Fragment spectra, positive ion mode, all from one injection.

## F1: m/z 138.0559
peakList = [(93.0560, 85), (94.0626, 82), (103.0142, 26), (116.9298, 31), (120.0434, 206, "C7H6NO+ (H2O lost)"), (121.0276, 94, "C7H5O2+ (NH3 lost)"), (131.0013, 32), (136.0745, 34), (136.1107, 57), (138.0543, 999, "C7H8NO2+ (precursor)")]
Annotation: The ion is C7H8NO2+. (p = 0.99). Eluted at 0.9 min.

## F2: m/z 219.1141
peakList = [(103.0553, 145, "C8H7+ (C4H8N2O2 lost)"), (113.0340, 118, "C4H5N2O2+ (C8H10 lost)"), (120.0807, 999, "C8H10N+ (C4H5NO2 lost)"), (121.0839, 115), (128.0582, 110), (129.0687, 115, "C10H9+ (C2H6N2O2 lost)"), (146.0952, 353, "C10H12N+ (C2H3NO2 lost)"), (174.0906, 90, "C11H12NO+ (CH3NO lost)"), (191.1172, 298, "C11H15N2O+ (CO lost)"), (219.1118, 369, "C12H15N2O2+ (precursor)")]
Annotation: Ion C12H15N2O2+, likely [M+H]+ of C12H14N2O2; structure open. Likely class: Carboxylic acids and derivatives. (p = 0.95). Eluted at 2.8 min.
Candidates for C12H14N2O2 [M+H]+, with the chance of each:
Cyclo(L-Phe-Ala), CC1NC(=O)C(Cc2ccccc2)NC1=O (52%)
none of these (48%)

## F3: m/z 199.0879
peakList = [(141.0596, 84), (154.0649, 558, "C11H8N+ (CH3NO lost)"), (169.0742, 81, "C11H9N2+ (CH2O lost)"), (169.1318, 87), (176.9946, 104), (181.0759, 999, "C12H9N2+ (H2O lost)"), (182.0797, 133), (190.0166, 103), (197.1262, 238), (199.0860, 467, "C12H11N2O+ (precursor)")]
Annotation: Ion C12H11N2O+, likely [M+H]+ of C12H10N2O; structure open. (p = 0.98). Eluted at 3.0 min.
Candidates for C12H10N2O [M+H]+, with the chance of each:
4-Nitrosodiphenylamine, O=Nc1ccc(Nc2ccccc2)cc1 (24%)
2-hydroxy-1-methylpyrido[3,4-b]indole, Cc1c2nc3ccccc3c-2ccn1O (8%)
none of these (68%)

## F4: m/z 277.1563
peakList = [(107.0495, 360, "C7H7O+ (C8H14N2O2 lost)"), (119.0475, 111, "C8H7O+ (C7H14N2O2 lost)"), (121.0632, 78, "C8H9O+ (C7H12N2O2 lost)"), (126.0905, 114, "C7H12NO+ (C8H9NO2 lost)"), (136.0753, 623, "C8H10NO+ (C7H11NO2 lost)"), (171.1122, 187, "C8H15N2O2+ (C7H6O lost)"), (232.1316, 81, "C14H18NO2+ (CH3NO lost)"), (249.1580, 191, "C14H21N2O2+ (CO lost)"), (250.1622, 133), (277.1526, 999, "C15H21N2O3+ (precursor)")]
Annotation: The ion is C15H21N2O3+. (p = 1.00). Eluted at 3.0 min.

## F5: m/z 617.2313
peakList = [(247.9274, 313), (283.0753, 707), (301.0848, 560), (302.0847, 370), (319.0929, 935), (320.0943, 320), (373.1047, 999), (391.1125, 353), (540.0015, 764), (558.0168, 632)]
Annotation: Unassigned. Eluted at 3.8 min.

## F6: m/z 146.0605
peakList = [(91.0549, 178, "C7H7+ (C2HNO lost)"), (115.0266, 141), (117.0573, 230), (117.0727, 155), (118.0647, 999, "C8H8N+ (CO lost)"), (122.0164, 123), (128.9842, 137), (132.9883, 141), (144.0464, 141), (146.0594, 586, "C9H8NO+ (precursor)")]
Annotation: The ion is C9H8NO+. (p = 0.99). Eluted at 3.8 min.

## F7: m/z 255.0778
peakList = [(154.0642, 214, "C11H8N+ (C3H3NO3 lost)"), (181.0749, 861, "C12H9N2+ (C2H2O3 lost)"), (182.0595, 118, "C12H8NO+ (C2H3NO2 lost)"), (182.0809, 262), (209.0682, 861, "C13H9N2O+ (CH2O2 lost)"), (210.0739, 129), (227.0802, 663, "C13H11N2O2+ (CO lost)"), (237.0642, 430, "C14H9N2O2+ (H2O lost)"), (238.0728, 199), (255.0747, 999, "C14H11N2O3+ (precursor)")]
Annotation: Ion C14H11N2O3+, likely [M+H]+ of C14H10N2O3; structure open. (p = 0.93). Eluted at 6.0 min.
Candidates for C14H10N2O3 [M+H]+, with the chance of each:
9H-Pyrido(3,4-b)indole-3-carboxylic acid, 1-acetyl-, CC(=O)c1nc(C(=O)O)cc2c1[nH]c1ccccc12 (9%)
O=C(O)c1cc2c([nH]c3ccccc32)c(C=CO)n1 (in silico) (8%)
none of these (83%)

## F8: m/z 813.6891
peakList = [(125.0084, 101), (184.0724, 999, "C5H15NO4P+"), (185.0755, 194), (423.1230, 103), (450.4801, 105), (497.9646, 116), (501.5639, 90), (581.6875, 90), (651.4514, 118), (813.6835, 335, "C47H94N2O6P+ (precursor)")]
Annotation: [M+H]+ of SM 42:2;O2, C47H93N2O6P (rule-based lipid annotation). Eluted at 6.6 min.

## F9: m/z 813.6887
peakList = [(184.0727, 999, "C5H15NO4P+"), (208.9789, 128), (318.0654, 126), (389.4303, 155), (562.4810, 151), (583.4117, 190), (660.9999, 151), (661.9673, 126), (682.9091, 142), (769.0591, 142)]
Annotation: sphingomyelin; SM 42:2;O2; C47H93N2O6P; [M+H]+. Eluted at 7.1 min.

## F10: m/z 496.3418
peakList = [(105.1034, 83), (124.9981, 218, "C2H6O4P+"), (184.0726, 999, "C5H15NO4P+"), (186.0806, 69), (325.9327, 77), (341.9334, 71), (431.9167, 76), (447.1704, 77), (494.3415, 96), (496.3405, 259, "C24H51NO7P+ (precursor)")]
Annotation: The ion is C24H51NO7P+. (p = 0.96). Eluted at 9.0 min.

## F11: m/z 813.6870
peakList = [(184.0722, 999, "C5H15NO4P+"), (267.0212, 92), (281.1381, 95), (343.0199, 89), (343.2263, 200), (348.0288, 120), (420.1318, 94), (514.3110, 92), (621.3405, 102), (813.6822, 348, "C47H94N2O6P+ (precursor)")]
Annotation: Lipid: SM 42:2;O2 (C47H93N2O6P, [M+H]+). Eluted at 9.0 min.

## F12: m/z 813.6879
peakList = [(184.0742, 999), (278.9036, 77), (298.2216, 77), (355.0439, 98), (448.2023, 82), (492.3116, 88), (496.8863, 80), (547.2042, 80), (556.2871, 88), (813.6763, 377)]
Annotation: SM 42:2;O2, C47H93N2O6P, [M+H]+; sphingomyelin by its class-specific fragments. Eluted at 9.5 min.

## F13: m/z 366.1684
peakList = [(130.1590, 102, "C8H20N+"), (143.1168, 87, "C7H15N2O+"), (165.9791, 36), (167.9926, 33), (194.0084, 134, "C9H8NS2+ (C9H20N2O lost)"), (199.1798, 999, "C11H23N2O+ (C7H5NS2 lost)"), (200.1838, 103), (237.0143, 201, "C10H9N2OS2+ (C8H19N lost)"), (239.0099, 47), (366.1662, 82, "C18H28N3OS2+ (precursor)")]
Annotation: Ion C18H28N3OS2+, likely [M+H]+ of C18H27N3OS2; structure open. (p = 0.96). Eluted at 9.5 min.

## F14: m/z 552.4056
peakList = [(104.1067, 216, "C5H14NO+"), (124.9998, 135, "C2H6O4P+"), (184.0741, 775), (185.0744, 82), (217.0711, 53), (258.1083, 54, "C8H21NO6P+"), (369.3365, 110, "C23H45O3+ (C5H14NO4P lost)"), (534.3807, 117), (535.1115, 59), (552.4019, 999, "C28H59NO7P+ (precursor)")]
Annotation: Lipid: LPC 20:0 (C28H58NO7P, [M+H]+). The spectrum gives chain length, not branching or attachment site. Eluted at 10.4 min.

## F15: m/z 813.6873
peakList = [(104.1121, 30), (124.9993, 59), (172.1139, 37), (184.0728, 999, "C5H15NO4P+"), (185.0775, 68), (286.3128, 31), (327.2221, 40), (525.3186, 31), (594.8894, 38), (813.6801, 317, "C47H94N2O6P+ (precursor)")]
Annotation: sphingomyelin; SM 42:2;O2; C47H93N2O6P; [M+H]+. Eluted at 10.6 min.

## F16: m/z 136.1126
peakList = [(106.0646, 277, "C7H8N+ (C2H6 lost)"), (107.0507, 137), (119.0726, 119), (120.0787, 284, "C8H10N+ (CH4 lost)"), (121.0891, 859), (121.9059, 54), (122.0934, 170), (134.0955, 293), (136.1121, 999, "C9H14N+ (precursor)")]
Annotation: The ion is C9H14N+. (p = 1.00). Eluted at 11.0 min.

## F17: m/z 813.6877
peakList = [(125.0008, 56, "C2H6O4P+"), (184.0736, 999), (185.0735, 71), (345.1065, 34), (439.0812, 26), (439.1388, 22), (441.1270, 31), (813.6818, 284, "C47H94N2O6P+ (precursor)")]
Annotation: Fragments are those of a sphingomyelin. Mass fits SM 42:2;O2, C47H93N2O6P, as [M+H]+. Eluted at 11.1 min.

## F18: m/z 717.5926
peakList = [(156.1427, 150), (184.0714, 999, "C5H15NO4P+"), (339.2854, 137, "C21H39O3+"), (348.2220, 133), (363.0762, 140), (374.3007, 142), (426.8206, 148), (519.8458, 146), (565.3218, 127), (717.5942, 696, "C40H82N2O6P+ (precursor)")]
Annotation: Fragments are those of a sphingomyelin. Mass fits SM 35:1;O2, C40H81N2O6P, as [M+H]+. Only the total of carbons and double bonds is known. Eluted at 11.2 min.

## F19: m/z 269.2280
peakList = [(142.0757, 225), (143.0840, 258, "C11H11+ (C9H18 lost)"), (145.1009, 999, "C11H13+ (C9H16 lost)"), (156.0931, 207), (157.1003, 490, "C12H13+ (C8H16 lost)"), (159.1166, 335, "C12H15+ (C8H14 lost)"), (171.1159, 412, "C13H15+ (C7H14 lost)"), (185.1309, 628, "C14H17+ (C6H12 lost)"), (213.1631, 263, "C16H21+ (C4H8 lost)"), (269.2250, 634, "C20H29+ (precursor)")]
Annotation: The ion is C20H29+. (p = 1.00). Eluted at 11.4 min.

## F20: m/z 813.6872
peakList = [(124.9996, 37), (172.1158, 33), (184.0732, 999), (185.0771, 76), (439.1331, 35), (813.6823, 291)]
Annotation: [M+H]+ of SM 42:2;O2, C47H93N2O6P (rule-based lipid annotation). Eluted at 11.6 min.

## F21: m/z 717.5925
peakList = [(116.0516, 79), (172.1166, 75), (184.0735, 999), (185.0768, 74), (339.3073, 86, "C25H39+"), (372.9528, 81), (473.0894, 120), (666.4302, 75), (714.4374, 120), (717.5864, 341, "C40H82N2O6P+ (precursor)")]
Annotation: Fragments are those of a sphingomyelin. Mass fits SM 35:1;O2, C40H81N2O6P, as [M+H]+. Eluted at 11.7 min.

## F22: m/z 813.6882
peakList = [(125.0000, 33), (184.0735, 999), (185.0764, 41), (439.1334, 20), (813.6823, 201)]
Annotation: sphingomyelin; SM 42:2;O2; C47H93N2O6P; [M+H]+. Eluted at 11.8 min.

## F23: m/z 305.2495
peakList = [(105.0694, 135), (119.0842, 122, "C9H11+ (C11H22O2 lost)"), (121.1015, 141, "C9H13+ (C11H20O2 lost)"), (161.0941, 125), (207.1371, 138, "C13H19O2+ (C7H14 lost)"), (221.1527, 155, "C14H21O2+ (C6H12 lost)"), (235.1695, 122, "C15H23O2+ (C5H10 lost)"), (269.2252, 139, "C20H29+ (2 H2O lost)"), (287.2374, 267, "C20H31O+ (H2O lost)"), (305.2466, 999, "C20H33O2+ (precursor)")]
Annotation: C20H32O2, [M+H]+: FA 20:4 or an isomer (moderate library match). Eluted at 11.8 min.

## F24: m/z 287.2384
peakList = [(129.0685, 108, "C10H9+ (C10H22O lost)"), (135.0794, 676, "C9H11O+ (C11H20 lost)"), (171.1193, 95), (175.1455, 105), (185.1318, 102, "C14H17+ (C6H14O lost)"), (199.1461, 168, "C15H19+ (C5H12O lost)"), (243.2083, 95, "C18H27+ (C2H4O lost)"), (269.2234, 172, "C20H29+ (H2O lost)"), (285.2121, 132), (287.2372, 999, "C20H31O+ (precursor)")]
Annotation: The ion is C20H31O+. (p = 0.94). Eluted at 11.8 min.

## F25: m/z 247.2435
peakList = [(91.0537, 91, "C7H7+ (C11H24 lost)"), (107.0862, 99, "C8H11+ (C10H20 lost)"), (121.1011, 165, "C9H13+ (C9H18 lost)"), (135.1178, 100, "C10H15+ (C8H16 lost)"), (149.1311, 326, "C11H17+ (C7H14 lost)"), (151.1474, 71, "C11H19+ (C7H12 lost)"), (163.1490, 92, "C12H19+ (C6H12 lost)"), (177.1625, 106, "C13H21+ (C5H10 lost)"), (191.1773, 102, "C14H23+ (C4H8 lost)"), (247.2426, 999, "C18H31+ (precursor)")]
Annotation: The ion is C18H31+. (p = 0.94). Eluted at 11.9 min.

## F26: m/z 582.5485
peakList = [(196.1161, 135), (226.9542, 129), (278.9502, 133), (282.2773, 999, "C18H36NO+"), (283.2833, 479), (300.2879, 795, "C18H38NO2+"), (378.9201, 138), (564.5330, 526, "C36H70NO3+ (H2O lost)"), (565.5374, 237), (566.5387, 129)]
Annotation: The ion is C36H72NO4+. (p = 0.97). Eluted at 12.1 min.

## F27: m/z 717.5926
peakList = [(184.0731, 999, "C5H15NO4P+"), (301.2917, 47, "C22H37+"), (335.2561, 955), (336.2587, 220), (343.2672, 46), (402.3265, 66), (403.2477, 60), (714.4999, 52), (715.5782, 50), (717.5892, 231, "C40H82N2O6P+ (precursor)")]
Annotation: Level 3: SM 35:1;O2 | C40H81N2O6P | [M+H]+. Eluted at 12.2 min.

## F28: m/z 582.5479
peakList = [(137.1308, 69, "C10H17+"), (161.0978, 89), (282.2779, 999, "C18H36NO+"), (283.2804, 353), (300.2875, 430, "C18H38NO2+"), (326.3030, 82, "C20H40NO2+"), (399.2143, 81), (564.5339, 590, "C36H70NO3+ (H2O lost)"), (565.5361, 235), (566.5414, 91)]
Annotation: Ion C36H72NO4+, likely [M+H]+ of C36H71NO4; structure open. (p = 0.91). Eluted at 12.2 min.

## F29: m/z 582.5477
peakList = [(104.1076, 47, "C5H14NO+"), (282.2787, 999, "C18H36NO+"), (283.2820, 148), (300.2883, 280, "C18H38NO2+"), (301.2967, 50), (308.2894, 46), (564.5331, 178, "C36H70NO3+ (H2O lost)"), (565.5388, 121), (566.5389, 64), (580.4138, 122)]
Annotation: Ion C36H72NO4+, likely [M+H]+ of C36H71NO4; structure open. (p = 0.93). Eluted at 12.3 min.

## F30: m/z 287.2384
peakList = [(131.0838, 54, "C10H11+ (C10H20O lost)"), (143.0842, 46, "C11H11+ (C9H20O lost)"), (145.1018, 67, "C11H13+ (C9H18O lost)"), (159.1177, 62, "C12H15+ (C8H16O lost)"), (185.1314, 122, "C14H17+ (C6H14O lost)"), (203.1418, 46, "C14H19O+ (C6H12 lost)"), (213.1661, 59), (231.1735, 51, "C16H23O+ (C4H8 lost)"), (243.1761, 46, "C17H23O+ (C3H8 lost)"), (287.2368, 999, "C20H31O+ (precursor)")]
Annotation: The ion is C20H31O+. (p = 1.00). Eluted at 12.4 min.

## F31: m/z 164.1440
peakList = [(106.0666, 89, "C7H8N+ (C4H10 lost)"), (107.0712, 105), (120.0853, 140), (132.0790, 75), (134.0956, 578, "C9H12N+ (C2H6 lost)"), (135.1029, 622), (136.1073, 96), (148.1115, 98, "C10H14N+ (CH4 lost)"), (149.1203, 182), (164.1418, 999, "C11H18N+ (precursor)")]
Annotation: Ion C11H18N+, likely [M+H]+ of C11H17N; structure open. (p = 0.99). Eluted at 12.5 min.

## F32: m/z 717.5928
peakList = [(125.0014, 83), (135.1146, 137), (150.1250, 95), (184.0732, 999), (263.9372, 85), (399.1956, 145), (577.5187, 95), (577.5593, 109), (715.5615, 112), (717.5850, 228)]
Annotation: SM 35:1;O2, C40H81N2O6P, [M+H]+; sphingomyelin by its class-specific fragments. Eluted at 12.5 min.

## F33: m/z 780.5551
peakList = [(146.9820, 320), (184.0726, 926), (415.1872, 808), (416.1826, 172), (542.4865, 170), (598.4933, 250), (667.4883, 186), (722.4760, 174, "C38H70NNaO8P+ (C4H10 lost)"), (725.5578, 243), (780.5458, 999, "C42H80NNaO8P+ (precursor)")]
Annotation: The ion is C42H80NNaO8P+. Another ion of the same compound would help confirm this. (p = 0.92). Eluted at 12.6 min.

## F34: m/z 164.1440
peakList = [(107.0729, 75), (120.0855, 76), (121.0842, 114), (134.0968, 235, "C9H12N+ (C2H6 lost)"), (135.1033, 489), (136.1071, 87), (148.1126, 123, "C10H14N+ (CH4 lost)"), (149.1190, 164), (151.0905, 74), (164.1416, 999, "C11H18N+ (precursor)")]
Annotation: Ion C11H18N+, likely [M+H]+ of C11H17N; structure open. (p = 0.95). Eluted at 13.0 min.

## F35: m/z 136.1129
peakList = [(50.9054, 17), (105.9070, 19), (106.0661, 42, "C7H8N+ (C2H6 lost)"), (109.0867, 19), (118.0645, 17), (120.0821, 153, "C8H10N+ (CH4 lost)"), (121.0891, 507), (122.0918, 20), (134.0976, 159), (136.1122, 999, "C9H14N+ (precursor)")]
Annotation: The ion is C9H14N+. (p = 1.00). Eluted at 14.0 min.

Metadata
Sample origin: Streptococcus infantis
Acquired on: maXis
Run details: material: biofilm extract
Data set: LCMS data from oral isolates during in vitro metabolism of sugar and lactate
Tags: oral bacteria
